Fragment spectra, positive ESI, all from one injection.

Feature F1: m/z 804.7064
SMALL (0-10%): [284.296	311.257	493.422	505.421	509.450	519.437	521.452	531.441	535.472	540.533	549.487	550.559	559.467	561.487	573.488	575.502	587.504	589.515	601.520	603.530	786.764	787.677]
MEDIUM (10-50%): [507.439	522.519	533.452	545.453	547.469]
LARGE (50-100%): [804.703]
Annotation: Ion formula C50H94NO6+; adduct and structure open. Elutes at 9.9 min.

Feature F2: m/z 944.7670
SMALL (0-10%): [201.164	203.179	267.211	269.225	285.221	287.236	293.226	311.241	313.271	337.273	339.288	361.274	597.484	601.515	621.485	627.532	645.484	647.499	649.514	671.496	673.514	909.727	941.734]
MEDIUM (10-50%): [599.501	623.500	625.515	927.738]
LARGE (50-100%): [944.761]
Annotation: Precursor ion composition C61H102NO6+; no structure assigned. Elutes at 10.0 min.

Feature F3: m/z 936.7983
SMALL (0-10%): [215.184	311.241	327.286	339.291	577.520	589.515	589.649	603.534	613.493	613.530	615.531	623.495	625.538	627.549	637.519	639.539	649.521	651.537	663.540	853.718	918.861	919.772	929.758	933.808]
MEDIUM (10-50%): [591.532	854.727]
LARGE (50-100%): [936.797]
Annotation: Ion formula C60H106NO6+; adduct and structure open. Elutes at 10.4 min.

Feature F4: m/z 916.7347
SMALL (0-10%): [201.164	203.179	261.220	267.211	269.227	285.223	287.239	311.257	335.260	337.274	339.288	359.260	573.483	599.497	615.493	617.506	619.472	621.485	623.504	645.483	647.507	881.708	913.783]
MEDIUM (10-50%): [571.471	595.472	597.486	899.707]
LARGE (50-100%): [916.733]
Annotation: Ion formula C59H98NO6+; adduct and structure open. Elutes at 9.7 min.

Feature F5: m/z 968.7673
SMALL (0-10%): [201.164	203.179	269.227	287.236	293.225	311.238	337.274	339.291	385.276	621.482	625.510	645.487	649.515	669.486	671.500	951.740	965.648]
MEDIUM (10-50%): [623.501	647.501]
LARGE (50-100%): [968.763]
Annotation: Level 3: TG 60:12 | C63H98O6 | [M+NH4]+. Sum composition; the individual chains are not resolved. Elutes at 9.9 min.

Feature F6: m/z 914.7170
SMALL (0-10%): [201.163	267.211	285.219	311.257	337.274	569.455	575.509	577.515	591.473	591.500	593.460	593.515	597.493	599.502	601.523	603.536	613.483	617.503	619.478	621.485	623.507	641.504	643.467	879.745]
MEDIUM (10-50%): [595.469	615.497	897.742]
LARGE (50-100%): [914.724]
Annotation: Level 3: TG 56:11 | C59H92O6 | [M+NH4]+. Elutes at 9.5 min.

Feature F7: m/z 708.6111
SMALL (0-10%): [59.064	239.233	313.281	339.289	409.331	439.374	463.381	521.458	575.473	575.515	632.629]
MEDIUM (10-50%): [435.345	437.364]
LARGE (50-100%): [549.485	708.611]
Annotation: triacylglycerol; TG 40:2; C43H78O6; [M+NH4]+. Elutes at 9.1 min.

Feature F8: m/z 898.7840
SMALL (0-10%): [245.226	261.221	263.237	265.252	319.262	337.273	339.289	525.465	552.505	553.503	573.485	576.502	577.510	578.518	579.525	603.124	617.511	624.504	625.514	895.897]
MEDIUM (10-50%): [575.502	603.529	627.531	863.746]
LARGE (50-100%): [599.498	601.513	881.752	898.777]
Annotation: The ion is best explained as C57H104NO6+. Elutes at 10.3 min.

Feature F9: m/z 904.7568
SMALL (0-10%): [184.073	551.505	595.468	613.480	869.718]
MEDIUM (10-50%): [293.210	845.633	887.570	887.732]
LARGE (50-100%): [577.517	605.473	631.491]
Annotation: Level 3: C55H98O8 | [M+NH4]+ | TG 52:4;O2 or isomer. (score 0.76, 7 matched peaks). Elutes at 9.1 min.

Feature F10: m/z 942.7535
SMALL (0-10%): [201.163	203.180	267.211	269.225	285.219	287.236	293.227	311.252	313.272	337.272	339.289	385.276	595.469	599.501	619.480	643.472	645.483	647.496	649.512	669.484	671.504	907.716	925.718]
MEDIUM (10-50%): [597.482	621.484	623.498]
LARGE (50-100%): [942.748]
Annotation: Formula only (level 4): ion C61H100NO6+; adduct uncertain. Elutes at 9.9 min.

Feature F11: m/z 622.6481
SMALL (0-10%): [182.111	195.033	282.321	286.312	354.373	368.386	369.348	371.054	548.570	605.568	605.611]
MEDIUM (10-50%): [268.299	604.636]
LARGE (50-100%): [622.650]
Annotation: Likely formula C41H83NO2 ([M+H]+, ion C41H84NO2+). Likely class: Fatty Acyls. Elutes at 9.2 min.
Candidates for C41H83NO2 [M+H]+, with the chance of each: 19% CCCCCCCCCCCCCCCCCCCCCCC(=O)NC(C)C(O)CCCCCCCCCCCCCCC (in silico); 81% none of these

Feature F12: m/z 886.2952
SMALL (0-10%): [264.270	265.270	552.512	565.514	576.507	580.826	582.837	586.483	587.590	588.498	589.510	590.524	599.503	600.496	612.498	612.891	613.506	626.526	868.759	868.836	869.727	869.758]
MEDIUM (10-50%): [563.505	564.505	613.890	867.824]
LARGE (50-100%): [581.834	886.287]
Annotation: No annotation. Elutes at 10.3 min.

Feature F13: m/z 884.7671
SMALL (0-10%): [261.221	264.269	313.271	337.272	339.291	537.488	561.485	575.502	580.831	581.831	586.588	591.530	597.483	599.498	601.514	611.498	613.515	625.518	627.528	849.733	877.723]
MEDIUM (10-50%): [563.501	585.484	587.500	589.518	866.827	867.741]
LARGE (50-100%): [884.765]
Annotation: Lipid: TG 53:5 (C56H98O6, [M+NH4]+). Elutes at 10.2 min.

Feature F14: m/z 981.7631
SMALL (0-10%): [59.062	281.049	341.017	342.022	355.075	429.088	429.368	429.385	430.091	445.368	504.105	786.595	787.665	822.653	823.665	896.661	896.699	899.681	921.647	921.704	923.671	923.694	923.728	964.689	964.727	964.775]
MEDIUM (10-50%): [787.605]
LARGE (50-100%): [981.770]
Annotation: Ion formula C63H101N2O6+; adduct and structure open. Another ion of the same compound would help confirm this. Elutes at 9.7 min.

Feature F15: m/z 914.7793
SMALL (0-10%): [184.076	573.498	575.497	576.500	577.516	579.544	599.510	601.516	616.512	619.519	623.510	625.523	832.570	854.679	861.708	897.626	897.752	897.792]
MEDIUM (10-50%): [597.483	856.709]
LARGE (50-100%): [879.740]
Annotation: Likely formula C57H100O7 ([M+NH4]+, ion C57H104NO7+). Likely class: Glycerolipids. Elutes at 9.2 min.

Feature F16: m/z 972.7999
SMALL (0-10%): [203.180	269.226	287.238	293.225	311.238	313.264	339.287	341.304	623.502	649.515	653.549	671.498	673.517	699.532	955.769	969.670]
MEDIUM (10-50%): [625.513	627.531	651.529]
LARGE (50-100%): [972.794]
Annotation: Formula only (level 4): ion C63H106NO6+; adduct uncertain. Elutes at 10.3 min.

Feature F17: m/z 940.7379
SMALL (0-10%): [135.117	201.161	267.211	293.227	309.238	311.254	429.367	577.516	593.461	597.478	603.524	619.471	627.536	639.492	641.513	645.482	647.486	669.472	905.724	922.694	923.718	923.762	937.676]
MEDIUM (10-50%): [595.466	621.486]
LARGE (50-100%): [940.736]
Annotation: triacylglycerol; TG 58:12; C61H94O6; [M+NH4]+. Sum composition; the individual chains are not resolved. Elutes at 9.7 min.

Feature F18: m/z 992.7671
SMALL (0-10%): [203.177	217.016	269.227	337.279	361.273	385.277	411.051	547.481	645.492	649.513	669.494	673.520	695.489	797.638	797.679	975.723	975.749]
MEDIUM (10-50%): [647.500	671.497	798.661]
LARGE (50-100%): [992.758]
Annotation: Level 4: C65H102NO6+. Elutes at 9.9 min.

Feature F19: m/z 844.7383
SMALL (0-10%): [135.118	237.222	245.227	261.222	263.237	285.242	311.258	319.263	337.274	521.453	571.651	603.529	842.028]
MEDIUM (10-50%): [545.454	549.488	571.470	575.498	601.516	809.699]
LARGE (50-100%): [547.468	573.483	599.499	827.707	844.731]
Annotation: [M+NH4]+ of TG 50:4, C53H94O6 (rule-based lipid annotation). Elutes at 10.0 min.

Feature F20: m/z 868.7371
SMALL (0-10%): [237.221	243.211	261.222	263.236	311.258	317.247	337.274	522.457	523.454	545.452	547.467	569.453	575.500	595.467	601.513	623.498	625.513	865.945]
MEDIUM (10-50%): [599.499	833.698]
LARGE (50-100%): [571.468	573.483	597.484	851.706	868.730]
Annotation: Level 4: C55H98NO6+. Elutes at 9.9 min.

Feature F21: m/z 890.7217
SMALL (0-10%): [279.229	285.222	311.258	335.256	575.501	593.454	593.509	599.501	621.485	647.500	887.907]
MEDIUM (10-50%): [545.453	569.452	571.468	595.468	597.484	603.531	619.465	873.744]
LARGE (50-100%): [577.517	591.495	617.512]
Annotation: triacylglycerol; TG 54:9; C57H92O6; [M+NH4]+. Only the total of carbons and double bonds is known. Elutes at 9.6 min.

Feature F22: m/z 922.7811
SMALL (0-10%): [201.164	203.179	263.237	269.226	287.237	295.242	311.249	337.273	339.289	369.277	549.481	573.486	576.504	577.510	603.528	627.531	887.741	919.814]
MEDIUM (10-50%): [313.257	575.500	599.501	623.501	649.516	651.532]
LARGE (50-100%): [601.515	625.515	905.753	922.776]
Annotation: Precursor ion composition C59H104NO6+; no structure assigned. Elutes at 10.2 min.

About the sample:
Species: Homo sapiens
This injection: clinical group: treatment-resistant depression; treatment: electroconvulsive therapy; material: blood plasma; time: baseline before first ECT; method: QTOF positive mode
Study: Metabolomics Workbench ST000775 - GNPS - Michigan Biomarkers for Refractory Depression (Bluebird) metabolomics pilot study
Tags: Metabolomics Workbench, ST000775, MS analysis
